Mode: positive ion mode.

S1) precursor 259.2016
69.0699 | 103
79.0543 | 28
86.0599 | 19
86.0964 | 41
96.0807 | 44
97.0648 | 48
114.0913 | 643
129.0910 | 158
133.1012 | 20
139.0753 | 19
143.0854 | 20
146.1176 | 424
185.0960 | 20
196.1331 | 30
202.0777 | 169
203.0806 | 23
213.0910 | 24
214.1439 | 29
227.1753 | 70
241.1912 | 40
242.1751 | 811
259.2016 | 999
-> Likely formula C13H26N2O3 ([M+H]+, ion C13H27N2O3+). Observed at 3.1 min.
Structure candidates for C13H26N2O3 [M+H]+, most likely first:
methyl 6-(6-aminohexanoylamino)hexanoate, COC(=O)CCCCCNC(=O)CCCCCN (in silico) 0.21
other 0.79

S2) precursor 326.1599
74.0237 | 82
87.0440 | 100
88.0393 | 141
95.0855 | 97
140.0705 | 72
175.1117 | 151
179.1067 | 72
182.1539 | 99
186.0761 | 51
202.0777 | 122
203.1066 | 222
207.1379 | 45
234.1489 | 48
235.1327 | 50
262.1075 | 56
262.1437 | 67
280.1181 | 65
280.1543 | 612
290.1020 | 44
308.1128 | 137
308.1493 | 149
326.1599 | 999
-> Likely formula C16H23NO6 ([M+H]+, ion C16H24NO6+). Class: Carboxylic acids and derivatives. Observed at 3.1 min.

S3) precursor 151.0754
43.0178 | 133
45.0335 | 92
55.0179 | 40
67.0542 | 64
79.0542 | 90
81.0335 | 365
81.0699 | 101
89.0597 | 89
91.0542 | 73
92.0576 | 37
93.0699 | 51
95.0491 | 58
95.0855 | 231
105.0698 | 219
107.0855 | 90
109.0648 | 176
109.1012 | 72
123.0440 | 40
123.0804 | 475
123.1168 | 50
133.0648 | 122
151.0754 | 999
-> Composition C9H11O2+; not identified further. Observed at 3.1 min.

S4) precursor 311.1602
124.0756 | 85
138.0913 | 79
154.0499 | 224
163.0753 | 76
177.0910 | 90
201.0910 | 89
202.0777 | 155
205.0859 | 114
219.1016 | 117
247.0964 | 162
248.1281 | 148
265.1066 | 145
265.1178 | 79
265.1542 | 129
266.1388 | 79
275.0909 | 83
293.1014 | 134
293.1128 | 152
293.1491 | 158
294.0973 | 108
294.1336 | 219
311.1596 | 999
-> Composition C15H23N2O5+; not identified further. Observed at 3.2 min.

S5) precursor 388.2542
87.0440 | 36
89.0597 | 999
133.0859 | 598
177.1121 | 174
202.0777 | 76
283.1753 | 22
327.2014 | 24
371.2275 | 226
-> Octaethylene glycol, OCCOCCOCCOCCOCCOCCOCCOCCO; C16H34O9, [M+NH4]+. No standard was run. Class: Organooxygen compounds. Observed at 3.2 min.
Structure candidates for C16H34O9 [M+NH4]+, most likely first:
Octaethylene glycol, OCCOCCOCCOCCOCCOCCOCCOCCO 0.91
other 0.09

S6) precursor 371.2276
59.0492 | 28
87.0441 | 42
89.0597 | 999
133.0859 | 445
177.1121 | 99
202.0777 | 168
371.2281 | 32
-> Octaethylene glycol, OCCOCCOCCOCCOCCOCCOCCOCCO; C16H34O9, [M+H]+. No standard was run. Class: Organooxygen compounds. Observed at 3.2 min.
Structure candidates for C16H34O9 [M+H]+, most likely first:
Octaethylene glycol, OCCOCCOCCOCCOCCOCCOCCOCCO 0.90
other 0.10

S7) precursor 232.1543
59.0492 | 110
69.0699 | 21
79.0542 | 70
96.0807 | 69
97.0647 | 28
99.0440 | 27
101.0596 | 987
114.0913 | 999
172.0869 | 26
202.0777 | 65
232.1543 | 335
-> Composition C11H22NO4+; not identified further. Observed at 3.2 min.

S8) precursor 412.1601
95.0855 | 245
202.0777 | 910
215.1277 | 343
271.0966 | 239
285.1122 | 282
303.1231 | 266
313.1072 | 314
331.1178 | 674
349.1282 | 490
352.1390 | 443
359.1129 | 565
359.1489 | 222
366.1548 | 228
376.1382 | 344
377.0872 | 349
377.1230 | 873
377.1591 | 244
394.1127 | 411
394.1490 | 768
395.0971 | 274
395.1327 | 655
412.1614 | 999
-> Composition C19H26NO9+; not identified further. Observed at 3.3 min.

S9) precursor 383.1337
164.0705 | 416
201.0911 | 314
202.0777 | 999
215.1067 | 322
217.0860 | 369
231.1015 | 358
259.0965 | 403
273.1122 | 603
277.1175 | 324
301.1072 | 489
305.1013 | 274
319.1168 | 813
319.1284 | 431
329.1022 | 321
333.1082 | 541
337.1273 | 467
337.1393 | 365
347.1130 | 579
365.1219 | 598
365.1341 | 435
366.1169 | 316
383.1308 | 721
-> Unknown. Observed at 3.3 min.

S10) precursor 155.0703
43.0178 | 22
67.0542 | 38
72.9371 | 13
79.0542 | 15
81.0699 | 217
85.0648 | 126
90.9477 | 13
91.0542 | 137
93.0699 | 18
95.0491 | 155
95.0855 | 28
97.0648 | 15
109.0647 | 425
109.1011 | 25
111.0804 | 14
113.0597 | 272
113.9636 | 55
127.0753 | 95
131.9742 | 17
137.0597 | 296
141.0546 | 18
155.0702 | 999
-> Composition C8H11O3+; not identified further. Observed at 3.3 min.

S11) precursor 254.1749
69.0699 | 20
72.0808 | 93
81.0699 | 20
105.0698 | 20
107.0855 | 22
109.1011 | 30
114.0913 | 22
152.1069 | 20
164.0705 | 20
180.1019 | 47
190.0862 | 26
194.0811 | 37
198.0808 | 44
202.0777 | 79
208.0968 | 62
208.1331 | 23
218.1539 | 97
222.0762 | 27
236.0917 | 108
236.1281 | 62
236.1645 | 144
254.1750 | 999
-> Composition C14H24NO3+; not identified further. Observed at 3.3 min.

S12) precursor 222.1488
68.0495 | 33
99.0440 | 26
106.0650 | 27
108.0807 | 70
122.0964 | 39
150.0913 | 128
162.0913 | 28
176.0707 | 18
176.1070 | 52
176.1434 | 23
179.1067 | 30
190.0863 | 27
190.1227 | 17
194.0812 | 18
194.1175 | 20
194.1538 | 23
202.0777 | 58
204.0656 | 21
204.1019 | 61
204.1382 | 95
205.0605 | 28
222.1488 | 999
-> Composition C13H20NO2+; not identified further. Observed at 3.3 min.

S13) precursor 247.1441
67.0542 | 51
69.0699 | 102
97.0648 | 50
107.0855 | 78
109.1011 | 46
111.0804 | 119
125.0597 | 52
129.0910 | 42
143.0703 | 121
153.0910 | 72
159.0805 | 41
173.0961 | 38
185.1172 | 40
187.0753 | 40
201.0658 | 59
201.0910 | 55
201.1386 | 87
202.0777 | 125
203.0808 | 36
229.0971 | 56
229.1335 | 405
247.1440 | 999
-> Composition C14H19N2O2+; not identified further. Observed at 3.3 min.

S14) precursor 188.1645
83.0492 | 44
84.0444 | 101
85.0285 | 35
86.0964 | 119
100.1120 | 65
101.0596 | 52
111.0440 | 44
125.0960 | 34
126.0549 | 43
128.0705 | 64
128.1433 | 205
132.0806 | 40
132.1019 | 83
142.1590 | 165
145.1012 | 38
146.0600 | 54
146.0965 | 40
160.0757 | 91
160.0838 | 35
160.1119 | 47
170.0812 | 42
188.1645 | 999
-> Likely formula C10H21NO2 ([M+H]+, ion C10H22NO2+). Class: Carboxylic acids and derivatives. Observed at 3.3 min.

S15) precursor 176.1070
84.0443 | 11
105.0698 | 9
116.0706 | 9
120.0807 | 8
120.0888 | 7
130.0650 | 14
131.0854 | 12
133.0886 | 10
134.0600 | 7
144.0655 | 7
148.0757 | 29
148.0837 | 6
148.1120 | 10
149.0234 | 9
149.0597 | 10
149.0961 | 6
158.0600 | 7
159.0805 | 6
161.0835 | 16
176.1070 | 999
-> Composition C11H14NO+; not identified further. Possibly formed in the source. Observed at 3.3 min.

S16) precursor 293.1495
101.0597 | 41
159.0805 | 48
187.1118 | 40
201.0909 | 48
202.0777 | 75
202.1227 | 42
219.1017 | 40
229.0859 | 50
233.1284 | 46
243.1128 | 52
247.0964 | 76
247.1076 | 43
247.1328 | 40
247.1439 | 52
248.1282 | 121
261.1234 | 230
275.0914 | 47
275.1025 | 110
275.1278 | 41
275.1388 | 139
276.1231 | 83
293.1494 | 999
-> Likely formula C15H20N2O4 ([M+H]+, ion C15H21N2O4+). Observed at 3.4 min.
Structure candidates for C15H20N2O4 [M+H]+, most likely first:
Bripiodionen, CC(C)C1OC(=C2C(=O)C(CC(N)=O)N=C2O)C=CC1C 0.18
Epiderstatin, CC1CC(C)C(O)=NC1=CC(=O)CC1CC(=O)N=C(O)C1 0.12
other 0.70

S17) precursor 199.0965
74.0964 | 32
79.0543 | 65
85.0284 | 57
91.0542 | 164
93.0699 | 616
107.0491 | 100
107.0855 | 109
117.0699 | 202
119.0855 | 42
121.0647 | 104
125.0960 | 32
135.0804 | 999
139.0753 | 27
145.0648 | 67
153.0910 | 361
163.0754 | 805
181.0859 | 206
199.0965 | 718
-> Composition C10H15O4+; not identified further. Observed at 3.4 min.

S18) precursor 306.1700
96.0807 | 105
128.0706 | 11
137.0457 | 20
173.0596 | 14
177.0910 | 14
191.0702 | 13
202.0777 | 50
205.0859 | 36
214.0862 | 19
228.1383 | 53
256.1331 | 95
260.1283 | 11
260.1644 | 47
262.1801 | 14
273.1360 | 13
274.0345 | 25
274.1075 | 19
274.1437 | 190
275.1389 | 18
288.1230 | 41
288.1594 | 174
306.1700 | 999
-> Likely formula C17H23NO4 ([M+H]+, ion C17H24NO4+). Observed at 3.4 min.

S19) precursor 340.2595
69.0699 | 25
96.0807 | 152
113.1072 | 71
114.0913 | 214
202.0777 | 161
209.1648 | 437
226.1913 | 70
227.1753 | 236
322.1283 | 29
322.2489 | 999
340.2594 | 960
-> Composition C18H34N3O3+; not identified further. Observed at 3.4 min.

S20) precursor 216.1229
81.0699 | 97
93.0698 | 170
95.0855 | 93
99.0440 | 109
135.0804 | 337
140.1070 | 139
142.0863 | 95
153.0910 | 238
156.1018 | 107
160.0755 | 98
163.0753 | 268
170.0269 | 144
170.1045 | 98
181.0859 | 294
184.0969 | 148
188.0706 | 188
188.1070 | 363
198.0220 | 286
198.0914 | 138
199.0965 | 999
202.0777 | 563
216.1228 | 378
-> Composition C10H18NO4+; not identified further. Observed at 3.4 min.

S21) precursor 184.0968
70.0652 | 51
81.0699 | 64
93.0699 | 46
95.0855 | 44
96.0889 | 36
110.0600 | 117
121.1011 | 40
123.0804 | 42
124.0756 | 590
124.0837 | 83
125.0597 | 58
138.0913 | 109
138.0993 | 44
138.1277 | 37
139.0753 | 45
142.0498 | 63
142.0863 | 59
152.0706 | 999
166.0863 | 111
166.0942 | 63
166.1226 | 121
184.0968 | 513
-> Likely formula C9H13NO3 ([M+H]+, ion C9H14NO3+). Observed at 3.4 min.

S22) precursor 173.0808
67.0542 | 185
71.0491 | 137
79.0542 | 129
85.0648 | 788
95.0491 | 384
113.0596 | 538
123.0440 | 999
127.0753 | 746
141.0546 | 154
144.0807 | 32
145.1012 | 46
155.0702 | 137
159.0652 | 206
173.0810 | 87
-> Composition C8H13O4+; not identified further. Observed at 3.5 min.

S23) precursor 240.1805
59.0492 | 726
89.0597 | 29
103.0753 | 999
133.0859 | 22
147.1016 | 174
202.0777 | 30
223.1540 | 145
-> Tetraglyme, COCCOCCOCCOCCOC; C10H22O5, [M+NH4]+. No standard was run. Class: Organooxygen compounds. Observed at 3.5 min.
Structure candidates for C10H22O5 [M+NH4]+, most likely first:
Tetraglyme, COCCOCCOCCOCCOC 0.99
other 0.01

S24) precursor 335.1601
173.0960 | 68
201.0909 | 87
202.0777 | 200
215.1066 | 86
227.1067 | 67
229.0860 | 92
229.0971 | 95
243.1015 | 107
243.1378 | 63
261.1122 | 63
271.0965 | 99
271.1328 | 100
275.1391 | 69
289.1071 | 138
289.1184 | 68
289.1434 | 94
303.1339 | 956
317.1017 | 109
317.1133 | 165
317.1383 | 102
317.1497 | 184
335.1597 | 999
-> Ion formula probably C17H23N2O5+. Observed at 3.5 min.

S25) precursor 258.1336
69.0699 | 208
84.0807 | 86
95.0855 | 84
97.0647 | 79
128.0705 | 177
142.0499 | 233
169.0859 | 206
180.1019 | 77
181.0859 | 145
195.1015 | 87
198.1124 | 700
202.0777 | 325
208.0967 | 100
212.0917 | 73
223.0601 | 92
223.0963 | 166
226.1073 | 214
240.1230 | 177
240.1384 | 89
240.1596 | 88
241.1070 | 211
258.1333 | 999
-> Composition C12H20NO5+; not identified further. Observed at 3.5 min.

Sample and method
Acquired on: Orbitrap Exploris 120
Study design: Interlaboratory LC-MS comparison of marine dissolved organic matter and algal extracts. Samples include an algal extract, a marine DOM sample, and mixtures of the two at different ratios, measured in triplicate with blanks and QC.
Preparation in this study: Positive mode LC-MS/MS on an Orbitrap Exploris 120, data-dependent MS2 acquisition.
Material: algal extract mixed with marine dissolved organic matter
Method: positive mode, MS2, Orbitrap Exploris 120
Project: DOM Interlab LCMS Study - Lab 19
